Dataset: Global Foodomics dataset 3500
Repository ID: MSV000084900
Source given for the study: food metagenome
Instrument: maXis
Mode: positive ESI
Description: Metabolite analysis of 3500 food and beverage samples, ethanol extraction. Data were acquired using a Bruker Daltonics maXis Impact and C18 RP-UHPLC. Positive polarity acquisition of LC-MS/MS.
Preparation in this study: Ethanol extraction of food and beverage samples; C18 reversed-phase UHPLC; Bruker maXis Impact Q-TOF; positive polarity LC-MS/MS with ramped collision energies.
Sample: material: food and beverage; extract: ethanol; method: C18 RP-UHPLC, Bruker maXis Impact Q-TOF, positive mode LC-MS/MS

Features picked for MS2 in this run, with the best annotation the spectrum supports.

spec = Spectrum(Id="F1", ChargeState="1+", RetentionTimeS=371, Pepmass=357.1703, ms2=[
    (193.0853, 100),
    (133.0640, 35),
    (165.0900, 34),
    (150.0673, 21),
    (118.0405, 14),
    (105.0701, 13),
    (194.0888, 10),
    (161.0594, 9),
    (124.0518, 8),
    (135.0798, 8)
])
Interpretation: Main product ions: 193.0853 C11H13O3+, 133.0640 C9H9O+. [M+H-H2O]+, C21H26O6, C=CCc1cc(OC)c(OC(C)C(O)c2ccc(O)c(OC)c2)c(OC)c1, 4-[2-(2,6-dimethoxy-4-prop-2-enylphenoxy)-1-hydroxypropyl]-2-methoxyphenol [level 2]

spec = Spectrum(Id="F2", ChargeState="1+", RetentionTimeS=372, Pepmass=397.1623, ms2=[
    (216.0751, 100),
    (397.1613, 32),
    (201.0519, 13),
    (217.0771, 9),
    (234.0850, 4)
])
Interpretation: C21H26O6, seen as [M+Na]+. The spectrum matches 4-[2-(2,6-dimethoxy-4-prop-2-enylphenoxy)-1-hydroxypropyl]-2-methoxyphenol, C=CCc1cc(OC)c(OC(C)C(O)c2ccc(O)c(OC)c2)c(OC)c1 (MSI level 2). (Lignans, neolignans and related compounds)

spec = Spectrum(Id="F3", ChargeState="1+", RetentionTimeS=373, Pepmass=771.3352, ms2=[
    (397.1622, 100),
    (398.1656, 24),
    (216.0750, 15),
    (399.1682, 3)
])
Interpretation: Ion formula C42H52NaO12+; adduct and structure open.

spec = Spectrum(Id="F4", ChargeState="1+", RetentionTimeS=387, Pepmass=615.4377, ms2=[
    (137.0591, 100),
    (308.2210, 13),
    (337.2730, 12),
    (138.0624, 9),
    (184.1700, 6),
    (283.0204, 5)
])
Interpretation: Fragments: 337.2730 C21H37O3+, 308.2210 C18H30NO3+, 137.0591 C8H9O2+. Ion formula C36H59N2O6+; adduct and structure open. Class: Phenols.
Possible structures for C18H29NO3 [2M+H]+ (probability): Dihydrocapsaicin, COc1cc(CNC(=O)CCCCCCC(C)C)ccc1O (0.30) | n-vanillyldecanamide, CCCCCCCCCC(=O)NCc1ccc(O)c(OC)c1 (0.21) | N-[(4-hydroxy-3-methoxyphenyl)methyl]-7-methylnonanamide, CCC(C)CCCCCC(=O)NCc1ccc(O)c(OC)c1 (0.06) | other (0.43)

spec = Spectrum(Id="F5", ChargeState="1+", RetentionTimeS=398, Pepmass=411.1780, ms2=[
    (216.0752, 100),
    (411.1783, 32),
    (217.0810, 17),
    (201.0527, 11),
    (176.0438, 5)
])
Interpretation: Ion C22H28NaO6+, likely [M+Na]+ of C22H28O6; structure open.
Possible structures for C22H28O6 [M+Na]+ (probability): C=CCc1cc(OC)c(OC(C)C(O)c2ccc(OC)c(OC)c2)c(OC)c1 (0.30) | C=CCc1cc(OC)c(OC(C)C(OC)c2ccc(O)c(OC)c2)c(OC)c1 (0.19) | other (0.51)

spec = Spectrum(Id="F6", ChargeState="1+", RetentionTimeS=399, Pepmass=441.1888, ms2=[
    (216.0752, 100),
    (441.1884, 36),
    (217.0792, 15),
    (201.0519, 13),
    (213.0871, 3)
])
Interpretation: Fragments: 213.0871 C12H14NaO2+, 201.0519 C10H10NaO3+. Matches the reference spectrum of 2-(4-Allyl-2,6-dimethoxyphenoxy)-1-(3,4,5-trimethoxyphenyl)-1-propanol. Formula C23H30O7, ion [M+Na]+, structure C=CCc1cc(OC)c(OC(C)C(O)c2cc(OC)c(OC)c(OC)c2)c(OC)c1. Class: Lignans, neolignans and related compounds.

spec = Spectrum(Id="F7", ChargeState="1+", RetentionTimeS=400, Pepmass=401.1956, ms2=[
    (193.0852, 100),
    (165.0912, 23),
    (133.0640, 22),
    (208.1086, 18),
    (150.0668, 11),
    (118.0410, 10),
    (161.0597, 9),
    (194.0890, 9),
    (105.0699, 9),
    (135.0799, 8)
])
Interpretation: Fragment formulas: 193.0852 C11H13O3+, 165.0912 C10H13O2+, 133.0640 C9H9O+. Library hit: 2-(4-Allyl-2,6-dimethoxyphenoxy)-1-(3,4,5-trimethoxyphenyl)-1-propanol; C23H30O7; [M+H-H2O]+; C=CCc1cc(OC)c(OC(C)C(O)c2cc(OC)c(OC)c(OC)c2)c(OC)c1. Compound class: Lignans, neolignans and related compounds.

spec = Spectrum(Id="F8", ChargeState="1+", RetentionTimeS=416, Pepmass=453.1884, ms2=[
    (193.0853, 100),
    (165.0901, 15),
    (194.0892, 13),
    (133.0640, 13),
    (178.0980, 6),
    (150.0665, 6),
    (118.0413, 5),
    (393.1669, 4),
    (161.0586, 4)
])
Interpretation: Peaks explained: 193.0853 C11H13O3+, 165.0901 C10H13O2+, 133.0640 C9H9O+. Neutral formula C24H30O7 ([M+Na]+); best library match 2-(4-Allyl-2,6-dimethoxyphenoxy)-1-(3,4-dimethoxyphenyl)propyl acetate, SMILES C=CCc1cc(OC)c(OC(C)C(OC(C)=O)c2ccc(OC)c(OC)c2)c(OC)c1. Belongs to Benzenoids / Benzene and substituted derivatives.

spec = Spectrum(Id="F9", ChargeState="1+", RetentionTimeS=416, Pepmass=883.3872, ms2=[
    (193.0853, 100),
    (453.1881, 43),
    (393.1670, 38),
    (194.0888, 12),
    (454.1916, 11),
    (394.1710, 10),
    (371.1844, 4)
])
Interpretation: Ion formula C48H60NaO14+; adduct and structure open. Class: Benzene and substituted derivatives.
Possible structures for C24H30O7 [2M+Na]+ (probability): C=CCc1cc(OC)c(OC(C)C(OC(C)=O)c2ccc(OC)c(OC)c2)c(OC)c1 (0.30) | C=CCc1ccc(OC)c(OC(C)C(OC(C)=O)c2ccc(OC)c(OC)c2)c1OC (0.16) | Piperkadsin b, C=CCC1(C(C)C(OC(C)=O)c2ccc(OC)c(OC)c2)C=C(OC)C(OC)=CC1=O (0.06) | other (0.48)

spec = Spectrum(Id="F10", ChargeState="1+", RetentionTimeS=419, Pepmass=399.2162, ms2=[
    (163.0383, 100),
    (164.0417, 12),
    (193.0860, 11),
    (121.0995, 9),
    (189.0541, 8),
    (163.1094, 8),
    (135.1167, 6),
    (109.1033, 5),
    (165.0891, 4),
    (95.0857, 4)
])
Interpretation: Ion formula C24H31O5+; adduct and structure open.

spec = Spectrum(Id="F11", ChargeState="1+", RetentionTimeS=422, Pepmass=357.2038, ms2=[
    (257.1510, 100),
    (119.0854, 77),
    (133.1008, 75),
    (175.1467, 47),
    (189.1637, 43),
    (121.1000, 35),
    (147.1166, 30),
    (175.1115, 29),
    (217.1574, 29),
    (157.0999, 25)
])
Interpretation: Assigned ions: 257.1510 C15H22NaO2+, 119.0854 C9H11+. Ion C20H30NaO4+, likely [M+Na]+ of C20H30O4; structure open.
Possible structures for C20H30O4 [M+Na]+ (probability): Crispanone, CC=C(C)C(=O)OC1C=C(C)CCC2(O)C(C(C)C)CC(=O)C12C (0.18) | Lapidine, CC=C(C)C(=O)OC1CC(C)=CC(=O)C2(C)CCC(O)(C(C)C)C12 (0.09) | other (0.73)

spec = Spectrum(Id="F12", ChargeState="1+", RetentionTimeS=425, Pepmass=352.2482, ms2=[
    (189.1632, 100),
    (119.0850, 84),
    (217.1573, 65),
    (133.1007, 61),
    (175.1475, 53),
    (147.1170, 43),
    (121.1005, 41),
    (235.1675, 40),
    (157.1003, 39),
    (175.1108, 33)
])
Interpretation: Ion C20H34NO4+, likely [M+NH4]+ of C20H30O4; structure open. Class: Prenol lipids.
Possible structures for C20H30O4 [M+NH4]+ (probability): Crispanone, CC=C(C)C(=O)OC1C=C(C)CCC2(O)C(C(C)C)CC(=O)C12C (0.11) | Lapidine, CC=C(C)C(=O)OC1CC(C)=CC(=O)C2(C)CCC(O)(C(C)C)C12 (0.11) | other (0.78)

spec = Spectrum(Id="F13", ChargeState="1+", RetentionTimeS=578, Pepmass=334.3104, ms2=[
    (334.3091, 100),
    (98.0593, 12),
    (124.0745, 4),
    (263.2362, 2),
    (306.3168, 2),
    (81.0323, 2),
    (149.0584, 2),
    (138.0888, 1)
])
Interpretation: Assigned ions: 124.0745 C7H10NO+, 98.0593 C5H8NO+. Ion formula C22H40NO+; adduct and structure open. Class: Pyrrolidines.

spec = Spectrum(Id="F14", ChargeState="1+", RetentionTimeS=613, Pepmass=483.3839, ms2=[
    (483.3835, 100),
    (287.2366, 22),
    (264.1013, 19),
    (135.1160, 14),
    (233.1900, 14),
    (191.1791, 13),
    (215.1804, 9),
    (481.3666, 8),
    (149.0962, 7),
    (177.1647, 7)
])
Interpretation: Peaks explained: 287.2366 C20H31O+, 233.1900 C16H25O+, 135.1160 C10H15+. Ion C32H51O3+, likely [M+H]+ of C32H50O3; structure open.
Possible structures for C32H50O3 [M+H]+ (probability): CC(=O)OC1CCC2(C)C(CCC3(C)C2C(=O)C=C2C4C(C)C(C)CCC4(C)CCC23C)C1(C)C (0.12) | CC(=O)OC1CCC2(C)C(CCC3(C)C2C(=O)C=C2C4CC(C)(C)CCC4(C)CCC23C)C1(C)C (0.12) | CC(=O)OC1CCC2(C)C3=CC(=O)C4C5CC(C)(C)CCC5(C)CCC4(C)C3(C)CCC2C1(C)C (0.07) | CC(=O)OC1CCC2(C)C(CCC3(C)C2C(=O)C=C2C4C(C(C)C)CCC4(C)CCC23C)C1(C)C (0.05) | other (0.64)

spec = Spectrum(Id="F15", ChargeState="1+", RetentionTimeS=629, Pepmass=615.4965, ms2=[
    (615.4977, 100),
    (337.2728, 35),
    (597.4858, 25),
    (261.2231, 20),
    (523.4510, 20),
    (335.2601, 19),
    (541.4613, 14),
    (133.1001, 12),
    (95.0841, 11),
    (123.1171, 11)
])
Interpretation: Peaks explained: 597.4858 C39H65O4+, 541.4613 C36H61O3+, 523.4510 C36H59O2+, 337.2728 C21H37O3+. Ion C39H67O5+, likely [M+H]+ of C39H66O5; structure open. Class: Glycerolipids.

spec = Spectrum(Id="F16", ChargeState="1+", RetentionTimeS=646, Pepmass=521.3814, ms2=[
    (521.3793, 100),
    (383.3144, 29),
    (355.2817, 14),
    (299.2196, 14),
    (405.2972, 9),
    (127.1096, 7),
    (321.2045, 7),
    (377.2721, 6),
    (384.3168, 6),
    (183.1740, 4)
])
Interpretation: Peaks explained: 405.2972 C23H42NaO4+, 383.3144 C23H43O4+, 183.1740 C12H23O+. Ion C29H54NaO6+, likely [M+Na]+ of C29H54O6; structure open. Class: Glycerolipids.

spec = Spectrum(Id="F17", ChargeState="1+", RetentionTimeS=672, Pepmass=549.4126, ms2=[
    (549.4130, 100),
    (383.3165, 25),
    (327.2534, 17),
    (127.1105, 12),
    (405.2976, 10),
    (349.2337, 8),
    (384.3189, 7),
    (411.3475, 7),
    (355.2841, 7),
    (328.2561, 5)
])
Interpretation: Main product ions: 383.3165 C23H43O4+, 327.2534 C19H35O4+. Ion C31H58NaO6+, likely [M+Na]+ of C31H58O6; structure open.

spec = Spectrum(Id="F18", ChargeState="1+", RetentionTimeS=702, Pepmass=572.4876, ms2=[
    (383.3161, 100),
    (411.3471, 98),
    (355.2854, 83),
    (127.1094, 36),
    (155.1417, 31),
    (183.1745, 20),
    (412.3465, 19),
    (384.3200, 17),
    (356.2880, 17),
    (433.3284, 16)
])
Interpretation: Main product ions: 411.3471 C25H47O4+, 383.3161 C23H43O4+, 183.1745 C12H23O+, 155.1417 C10H19O+. [M+NH4]+ of TG 30:0, C33H62O6 (rule-based lipid annotation).
